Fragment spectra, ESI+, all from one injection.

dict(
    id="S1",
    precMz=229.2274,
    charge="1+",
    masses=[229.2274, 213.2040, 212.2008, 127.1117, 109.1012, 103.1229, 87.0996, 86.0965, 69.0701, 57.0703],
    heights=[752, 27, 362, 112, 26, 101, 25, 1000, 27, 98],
    ion=["precursor", "", "C13H26NO+ (loss of NH3)", "C8H15O+ (piece *C(=O)CCCCCCC)", "C8H13+", "C5H15N2+ (piece *NCCCCCN)", "", "C5H12N+ (piece *CCCCCN)", "C5H9+", "C4H9+ (piece *CCCC)"]
)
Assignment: [M+H]+ of C13H28N2O; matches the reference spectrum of C(C)CCCCCC(=O)NCCCCCN. Regioisomers cannot be ruled out by MS2. RT 3.7 min.

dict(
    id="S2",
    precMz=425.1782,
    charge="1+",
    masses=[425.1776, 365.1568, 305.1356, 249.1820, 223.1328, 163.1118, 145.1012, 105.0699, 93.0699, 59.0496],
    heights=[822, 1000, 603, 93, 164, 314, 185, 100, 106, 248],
    ion=["precursor", "C17H26NaO7+ (loss of C2H4O2)", "C15H22NaO5+", "C14H26NaO2+", "C13H19O3+", "C11H15O+", "C11H13+", "C8H9+", "C7H9+", "C3H7O+"]
)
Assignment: Likely formula C19H30O9 ([M+Na]+, ion C19H30NaO9+). Confidence 0.96. RT 4.2 min.
Ranked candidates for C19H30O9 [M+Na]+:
- CCC(OC(C)=O)C(C)C1OC(OC(C)=O)(C(=O)OC)CC(OC(C)=O)C1C: 0.07
- CC(=O)OCC(OC(C)=O)C(OC(C)=O)C1OC(C)(C)CC(OC(C)=O)C1C: 0.05
- CCC(OC(C)=O)C(OC(C)=O)C1OC(C)(C(=O)OC)CC(OC(C)=O)C1C: 0.04
- CCC(OC(C)=O)C(OC(C)=O)C1OC(OC(C)=O)(C(=O)OC)CC(C)C1C: 0.04
- not listed: 0.80

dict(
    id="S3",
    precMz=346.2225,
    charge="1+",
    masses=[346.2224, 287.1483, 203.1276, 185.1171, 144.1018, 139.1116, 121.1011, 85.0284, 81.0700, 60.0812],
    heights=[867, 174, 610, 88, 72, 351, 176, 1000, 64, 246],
    ion=["precursor", "C14H23O6+ (loss of C3H9N)", "C10H19O4+", "C10H17O3+", "C7H14NO2+", "C9H15O+", "", "C4H5O2+", "C6H9+", "C3H10N+"]
)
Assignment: Lipid: CAR 10:1;O2 (C17H31NO6, [M+H]+). RT 3.3 min.

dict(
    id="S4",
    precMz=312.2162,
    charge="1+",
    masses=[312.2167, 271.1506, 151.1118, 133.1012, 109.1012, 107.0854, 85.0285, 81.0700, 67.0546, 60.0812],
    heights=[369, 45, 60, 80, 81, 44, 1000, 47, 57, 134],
    ion=["precursor", "", "C10H15O+", "", "C8H13+", "C8H11+", "C4H5O2+", "C6H9+", "C5H7+", "C3H10N+"]
)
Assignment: Lipid: CAR 10:2 (C17H29NO4, [M+H]+). RT 4.2 min.

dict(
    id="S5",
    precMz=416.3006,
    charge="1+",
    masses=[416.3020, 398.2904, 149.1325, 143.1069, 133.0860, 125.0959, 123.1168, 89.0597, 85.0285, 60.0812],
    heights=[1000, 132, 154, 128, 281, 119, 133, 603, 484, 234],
    ion=["precursor", "C22H40NO5+ (loss of H2O)", "C11H17+", "C8H15O2+", "", "C8H13O+", "C9H15+", "", "C4H5O2+", "C3H10N+"]
)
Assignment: CAR 15:1;O2, C22H41NO6, [M+H]+; acylcarnitine by its class-specific fragments. RT 3.7 min.

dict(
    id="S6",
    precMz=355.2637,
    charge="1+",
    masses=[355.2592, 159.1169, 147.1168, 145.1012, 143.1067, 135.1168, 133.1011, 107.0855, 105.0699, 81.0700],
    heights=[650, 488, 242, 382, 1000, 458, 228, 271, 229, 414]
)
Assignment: No annotation. RT 4.2 min.

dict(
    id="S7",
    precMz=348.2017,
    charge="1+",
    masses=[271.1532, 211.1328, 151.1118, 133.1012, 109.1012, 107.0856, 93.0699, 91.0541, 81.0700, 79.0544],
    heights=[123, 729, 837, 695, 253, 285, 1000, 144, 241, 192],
    ion=["C14H23O5+ (loss of C2H7NO2)", "C12H19O3+", "C10H15O+", "", "C8H13+", "C8H11+", "C7H9+", "C7H7+", "C6H9+", "C6H7+"]
)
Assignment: Likely formula C16H26O7 ([M+NH4]+, ion C16H30NO7+). Confidence 0.99. RT 4.3 min.

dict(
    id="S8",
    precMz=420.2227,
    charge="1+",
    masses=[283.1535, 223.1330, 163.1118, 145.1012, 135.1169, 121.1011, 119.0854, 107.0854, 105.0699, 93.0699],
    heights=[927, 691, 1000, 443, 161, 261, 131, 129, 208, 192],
    ion=["C15H23O5+", "C13H19O3+", "C11H15O+", "C11H13+", "C10H15+", "", "C9H11+", "C8H11+", "C8H9+", "C7H9+"]
)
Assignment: Likely formula C19H30O9 ([M+NH4]+, ion C19H34NO9+). Confidence 0.99. RT 4.2 min.
Ranked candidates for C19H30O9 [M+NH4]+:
- CC(=O)OCC(OC(C)=O)C(OC(C)=O)C1OC(C)(C)CC(OC(C)=O)C1C: 0.07
- CCC(OC(C)=O)C(C)C1OC(OC(C)=O)(C(=O)OC)CC(OC(C)=O)C1C: 0.03
- not listed: 0.90

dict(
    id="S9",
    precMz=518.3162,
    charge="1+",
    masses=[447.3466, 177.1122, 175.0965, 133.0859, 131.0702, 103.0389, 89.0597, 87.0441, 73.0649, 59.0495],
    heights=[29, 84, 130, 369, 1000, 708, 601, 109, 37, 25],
    ion=["", "C8H17O4+", "C8H15O4+", "", "C6H11O3+", "C4H7O3+", "C4H9O2+", "C4H7O2+", "", ""]
)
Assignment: Likely formula C22H44O12 ([M+NH4]+, ion C22H48NO12+). Confidence 0.99. RT 3.3 min.
Ranked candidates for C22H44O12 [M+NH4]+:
- CCOC(=O)COCCOCCOCCOCCOCCOCCOCCOCCOCCO (in silico): 0.16
- COC(=O)CCOCCOCCOCCOCCOCCOCCOCCOCCOCCO: 0.04
- not listed: 0.80

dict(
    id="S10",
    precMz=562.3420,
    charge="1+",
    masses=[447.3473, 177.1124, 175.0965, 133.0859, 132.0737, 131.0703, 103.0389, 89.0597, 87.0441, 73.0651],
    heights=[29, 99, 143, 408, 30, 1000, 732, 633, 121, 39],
    ion=["", "C8H17O4+", "C8H15O4+", "", "", "C6H11O3+", "C4H7O3+", "C4H9O2+", "C4H7O2+", ""]
)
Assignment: Likely formula C24H48O13 ([M+NH4]+, ion C24H52NO13+). Class: Carboxylic acids and derivatives. Confidence 0.99. RT 3.4 min.
Ranked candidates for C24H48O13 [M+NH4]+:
- CCOC(=O)COCCOCCOCCOCCOCCOCCOCCOCCOCCOCCO (in silico): 0.19
- not listed: 0.81

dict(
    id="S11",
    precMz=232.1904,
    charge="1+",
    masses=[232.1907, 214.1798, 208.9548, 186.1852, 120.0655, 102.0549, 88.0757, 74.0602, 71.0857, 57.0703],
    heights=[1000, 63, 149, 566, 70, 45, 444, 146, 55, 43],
    ion=["precursor", "C12H24NO2+ (loss of H2O)", "", "C11H24NO+ (loss of CH2O2)", "C4H10NO3+", "C4H8NO2+", "C4H10NO+", "C3H8NO+", "C5H11+", "C4H9+"]
)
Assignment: Likely formula C12H25NO3 ([M+H]+, ion C12H26NO3+). Class: Carboxylic acids and derivatives. Confidence 0.97. RT 3.4 min.
Ranked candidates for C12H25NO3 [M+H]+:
- CCCCCCCCN(CCO)CC(=O)O (in silico): 0.15
- not listed: 0.85

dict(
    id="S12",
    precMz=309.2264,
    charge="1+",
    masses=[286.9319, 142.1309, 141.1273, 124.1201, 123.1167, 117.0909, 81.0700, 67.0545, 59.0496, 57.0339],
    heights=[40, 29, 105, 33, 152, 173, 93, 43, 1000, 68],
    ion=["", "", "C9H17O+", "", "C9H15+", "C6H13O2+", "C6H9+", "C5H7+", "C3H7O+", "C3H5O+"]
)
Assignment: Likely formula C15H32O6 ([M+H]+, ion C15H33O6+). Class: Organooxygen compounds. Confidence 0.96. RT 3.4 min.
Ranked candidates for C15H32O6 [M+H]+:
- PPG (5), CC(O)COC(C)COC(C)COC(C)COC(C)CO: 0.28
- CC(O)COCC(C)OC(C)COCC(C)OC(C)CO: 0.08
- CC(O)COC(C)COCC(C)OCC(C)OCC(C)O: 0.04
- OCCCOCCCOCCCOCCCOCCCO: 0.03
- not listed: 0.57

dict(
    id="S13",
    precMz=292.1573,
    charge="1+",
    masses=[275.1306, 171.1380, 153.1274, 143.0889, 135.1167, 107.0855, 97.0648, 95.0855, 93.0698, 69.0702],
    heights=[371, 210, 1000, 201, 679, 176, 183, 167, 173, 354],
    ion=["C13H23O4S+ (loss of NH3)", "C10H19O2+", "C10H17O+", "C8H15S+", "C10H15+", "C8H11+", "C6H9O+", "C7H11+", "C7H9+", "C5H9+"]
)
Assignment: Ion formula C13H26NO4S+; adduct and structure open. Class: Carboxylic acids and derivatives. Confidence 0.99. RT 4.0 min.

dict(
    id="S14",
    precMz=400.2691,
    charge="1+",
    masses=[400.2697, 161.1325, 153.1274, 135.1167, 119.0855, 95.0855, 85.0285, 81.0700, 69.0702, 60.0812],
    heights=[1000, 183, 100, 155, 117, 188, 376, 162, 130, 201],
    ion=["precursor", "C12H17+", "C10H17O+", "C10H15+", "C9H11+", "C7H11+", "C4H5O2+", "C6H9+", "C5H9+", "C3H10N+"]
)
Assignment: [M+H]+ of CAR 14:2;O2, C21H37NO6 (rule-based lipid annotation). RT 4.2 min.

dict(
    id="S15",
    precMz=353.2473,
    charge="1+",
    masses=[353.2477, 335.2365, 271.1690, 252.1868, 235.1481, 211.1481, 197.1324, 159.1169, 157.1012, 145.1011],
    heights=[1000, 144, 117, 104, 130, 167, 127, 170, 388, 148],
    ion=["precursor", "C24H31O+ (loss of H2O)", "C18H23O2+ (loss of C6H10)", "C19H24+•", "C18H19+", "C16H19+", "C15H17+", "C12H15+", "C12H13+", "C11H13+"]
)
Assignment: Ion formula C24H33O2+; adduct and structure open. Class: Steroids and steroid derivatives. Possibly formed in the source. Confidence 1.00. RT 3.9 min.

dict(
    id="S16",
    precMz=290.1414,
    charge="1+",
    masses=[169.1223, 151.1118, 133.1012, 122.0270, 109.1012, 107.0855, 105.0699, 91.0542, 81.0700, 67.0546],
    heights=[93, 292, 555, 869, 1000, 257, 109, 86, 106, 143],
    ion=["", "C10H15O+", "", "C3H8NO2S+", "C8H13+", "C8H11+", "C8H9+", "C7H7+", "C6H9+", "C5H7+"]
)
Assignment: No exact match. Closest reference: 3-hydroxydecanoyl cysteine, CCCCCCCC(O)CC(=O)NC(CS)C(=O)O ([M+H]+ 292.1577), shifted by -2.0157 (-H2). 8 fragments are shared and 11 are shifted. Ion C13H24NO4S+, neutral C13H23NO4S. The link is tentative. RT 3.6 min.

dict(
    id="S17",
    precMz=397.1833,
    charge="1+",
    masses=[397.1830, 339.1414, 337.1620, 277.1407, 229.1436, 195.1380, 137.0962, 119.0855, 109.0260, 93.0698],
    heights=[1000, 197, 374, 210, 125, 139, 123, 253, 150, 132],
    ion=["precursor", "C15H24NaO7+ (loss of C3H6O)", "C16H26NaO6+ (loss of C2H4O2)", "C14H22NaO4+", "C12H21O4+", "C12H19O2+", "C9H13O+", "C9H11+", "C4H6NaO2+", "C7H9+"]
)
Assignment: Likely formula C18H30O8 ([M+Na]+, ion C18H30NaO8+). Confidence 0.99. RT 4.1 min.

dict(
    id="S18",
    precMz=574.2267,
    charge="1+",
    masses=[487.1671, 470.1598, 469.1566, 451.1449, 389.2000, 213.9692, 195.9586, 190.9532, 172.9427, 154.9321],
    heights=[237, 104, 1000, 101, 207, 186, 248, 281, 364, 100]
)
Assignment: No confident match or formula. RT 3.7 min.

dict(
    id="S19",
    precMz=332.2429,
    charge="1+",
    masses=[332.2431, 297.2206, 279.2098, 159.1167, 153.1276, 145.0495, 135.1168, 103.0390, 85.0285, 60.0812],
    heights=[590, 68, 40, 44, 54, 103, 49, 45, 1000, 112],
    ion=["precursor", "", "", "C12H15+", "C10H17O+", "C6H9O4+", "C10H15+", "C4H7O3+", "C4H5O2+", "C3H10N+"]
)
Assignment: CAR 10:0;O, C17H33NO5, [M+H]+; acylcarnitine by its class-specific fragments. RT 4.1 min.

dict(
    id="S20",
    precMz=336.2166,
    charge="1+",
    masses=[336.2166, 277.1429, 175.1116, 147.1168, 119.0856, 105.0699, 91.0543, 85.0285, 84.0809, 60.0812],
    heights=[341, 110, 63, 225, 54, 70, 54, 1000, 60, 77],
    ion=["precursor", "C16H21O4+ (loss of C3H9N)", "C12H15O+", "C11H15+", "C9H11+", "C8H9+", "C7H7+", "C4H5O2+", "C5H10N+", "C3H10N+"]
)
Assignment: Ion formula C19H30NO4+; adduct and structure open. Class: Fatty Acyls. Confidence 1.00. RT 4.2 min.

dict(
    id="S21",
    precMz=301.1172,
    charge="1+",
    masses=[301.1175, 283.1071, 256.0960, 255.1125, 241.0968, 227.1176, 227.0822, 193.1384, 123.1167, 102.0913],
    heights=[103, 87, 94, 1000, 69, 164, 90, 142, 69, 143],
    ion=["precursor", "C16H15N2O3+ (loss of H2O)", "C15H14NO3+ (loss of CH3NO)", "C15H15N2O2+ (loss of CH2O2)", "C14H13N2O2+ (loss of C2H4O2)", "C14H15N2O+ (loss of C2H2O3)", "C13H11N2O2+ (loss of C3H6O2)", "", "", ""]
)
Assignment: Ion formula C16H17N2O4+; adduct and structure open. Confidence 0.93. RT 3.2 min.

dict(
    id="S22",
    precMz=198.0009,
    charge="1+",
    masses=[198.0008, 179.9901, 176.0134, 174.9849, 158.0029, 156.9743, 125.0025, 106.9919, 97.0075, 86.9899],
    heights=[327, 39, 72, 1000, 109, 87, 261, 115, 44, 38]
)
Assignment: Unknown. RT 3.5 min.

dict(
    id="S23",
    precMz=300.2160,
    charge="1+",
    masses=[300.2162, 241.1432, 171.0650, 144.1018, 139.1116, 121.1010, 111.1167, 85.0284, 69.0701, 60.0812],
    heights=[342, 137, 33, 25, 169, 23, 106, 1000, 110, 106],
    ion=["precursor", "C13H21O4+ (loss of C3H9N)", "", "", "C9H15O+", "", "C8H15+", "C4H5O2+", "C5H9+", "C3H10N+"]
)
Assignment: Lipid: CAR 9:1 (C16H29NO4, [M+H]+). Double-bond position and branching are not determined. RT 3.9 min.

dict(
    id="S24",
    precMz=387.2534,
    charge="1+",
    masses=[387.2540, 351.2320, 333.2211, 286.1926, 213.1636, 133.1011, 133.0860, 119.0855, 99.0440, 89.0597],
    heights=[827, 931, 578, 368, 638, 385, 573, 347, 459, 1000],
    ion=["precursor", "C24H31O2+ (loss of 2 H2O)", "C24H29O+ (loss of 3 H2O)", "C19H26O2+•", "C16H21+", "", "", "C9H11+", "C5H7O2+", ""]
)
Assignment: Ion formula C24H35O4+; adduct and structure open. Class: Steroids and steroid derivatives. Confidence 0.98. RT 4.1 min.

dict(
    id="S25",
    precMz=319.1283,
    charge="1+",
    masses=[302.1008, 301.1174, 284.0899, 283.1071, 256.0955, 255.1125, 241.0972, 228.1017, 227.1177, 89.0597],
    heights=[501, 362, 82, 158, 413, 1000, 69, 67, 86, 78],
    ion=["C16H16NO5+ (loss of NH3)", "C16H17N2O4+ (loss of H2O)", "", "C16H15N2O3+ (loss of 2 H2O)", "C15H14NO3+ (loss of CH5NO2)", "C15H15N2O2+ (loss of CH2O2 + H2O)", "C14H13N2O2+ (loss of C2H6O3)", "C14H14NO2+ (loss of C2H5NO3)", "C14H15N2O+ (loss of C2H4O4)", "C4H9O2+"]
)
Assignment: Likely formula C16H18N2O5 ([M+H]+, ion C16H19N2O5+). Confidence 0.89. RT 3.2 min.
Ranked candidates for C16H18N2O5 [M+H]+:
- C=CC1=C(C)C(=O)NC1=CC1(O)NC(=O)C(CCC(=O)O)=C1C: 0.16
- C=CC1=C(C)C(=O)NC1(O)C=C1NC(=O)C(CCC(=O)O)=C1C: 0.15
- C=CC1=C(C)C(O)(C=C2NC(=O)C(CCC(=O)O)=C2C)NC1=O: 0.12
- C=CC1=C(C)C(=CC2(O)NC(=O)C(CCC(=O)O)=C2C)NC1=O: 0.12
- not listed: 0.45

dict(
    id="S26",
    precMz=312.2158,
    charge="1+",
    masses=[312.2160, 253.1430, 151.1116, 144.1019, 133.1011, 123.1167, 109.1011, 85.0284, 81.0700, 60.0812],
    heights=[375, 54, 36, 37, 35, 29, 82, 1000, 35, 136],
    ion=["precursor", "C14H21O4+ (loss of C3H9N)", "", "", "", "", "C8H13+", "C4H5O2+", "", "C3H10N+"]
)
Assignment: Level 3: CAR 10:2 | C17H29NO4 | [M+H]+. RT 3.2 min.

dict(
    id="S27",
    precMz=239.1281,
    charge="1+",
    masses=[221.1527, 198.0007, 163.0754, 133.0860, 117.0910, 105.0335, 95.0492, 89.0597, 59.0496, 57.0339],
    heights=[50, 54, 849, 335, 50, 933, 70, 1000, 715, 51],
    ion=["", "", "C10H11O2+ (loss of C3H8O2)", "", "C6H13O2+", "C7H5O+", "C6H7O+", "C4H9O2+", "C3H7O+", "C3H5O+"]
)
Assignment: Likely formula C13H18O4 ([M+H]+, ion C13H19O4+). Class: Benzene and substituted derivatives. Confidence 0.97. RT 4.3 min.

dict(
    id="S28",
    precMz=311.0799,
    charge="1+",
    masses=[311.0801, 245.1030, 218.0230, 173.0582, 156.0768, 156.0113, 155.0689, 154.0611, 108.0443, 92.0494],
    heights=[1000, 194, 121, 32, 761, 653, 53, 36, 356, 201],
    ion=["precursor", "C12H13N4O2+ (loss of H2O2S)", "C6H8N3O4S+ (loss of C6H7N)", "", "C6H10N3O2+", "C6H6NO2S+", "", "C6H8N3O2+", "C6H6NO+", "C6H6N+"]
)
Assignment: [M+H]+ of Sulfadimethoxine (C12H14N4O4S); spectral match. COc1cc(NS(=O)(=O)c2ccc(N)cc2)nc(OC)n1 Alternative with the same formula: Sulfadoxine (COc1ncnc(NS(=O)(=O)c2ccc(N)cc2)c1OC). Belongs to Benzenoids / Benzene and substituted derivatives. RT 3.6 min.

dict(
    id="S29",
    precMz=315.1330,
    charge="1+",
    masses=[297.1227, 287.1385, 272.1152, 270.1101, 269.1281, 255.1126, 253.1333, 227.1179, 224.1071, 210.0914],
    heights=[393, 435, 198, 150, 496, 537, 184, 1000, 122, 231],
    ion=["C17H17N2O3+ (loss of H2O)", "C16H19N2O3+ (loss of CO)", "C15H16N2O3+•", "", "C16H17N2O2+ (loss of CH2O2)", "C15H15N2O2+ (loss of C2H4O2)", "C16H17N2O+ (loss of CH2O3)", "C14H15N2O+ (loss of C3H4O3)", "C15H14NO+ (loss of C2H5NO3)", "C14H12NO+"]
)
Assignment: Likely formula C17H18N2O4 ([M+H]+, ion C17H19N2O4+). Confidence 0.94. RT 3.6 min.
Ranked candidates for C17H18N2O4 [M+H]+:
- C=CC1=C(C)C(=O)NC1=Cc1[nH]c(C=O)c(CCC(=O)O)c1C: 0.18
- C=CC1=C(C)C(=Cc2[nH]c(C=O)c(CCC(=O)O)c2C)NC1=O: 0.09
- not listed: 0.73

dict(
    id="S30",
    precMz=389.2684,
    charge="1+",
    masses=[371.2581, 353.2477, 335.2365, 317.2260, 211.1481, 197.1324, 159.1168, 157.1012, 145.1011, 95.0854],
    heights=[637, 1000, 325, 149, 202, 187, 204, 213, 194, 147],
    ion=["C24H35O3+ (loss of H2O)", "C24H33O2+ (loss of 2 H2O)", "C24H31O+ (loss of 3 H2O)", "C24H29+ (loss of H8O4)", "C16H19+", "C15H17+", "C12H15+", "C12H13+", "C11H13+", "C7H11+"]
)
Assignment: Ion formula C24H37O4+; adduct and structure open. Class: Steroids and steroid derivatives. Confidence 1.00. RT 3.9 min.

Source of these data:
Organism or sample type: Homo sapiens
Instrument: Q Exactive
Study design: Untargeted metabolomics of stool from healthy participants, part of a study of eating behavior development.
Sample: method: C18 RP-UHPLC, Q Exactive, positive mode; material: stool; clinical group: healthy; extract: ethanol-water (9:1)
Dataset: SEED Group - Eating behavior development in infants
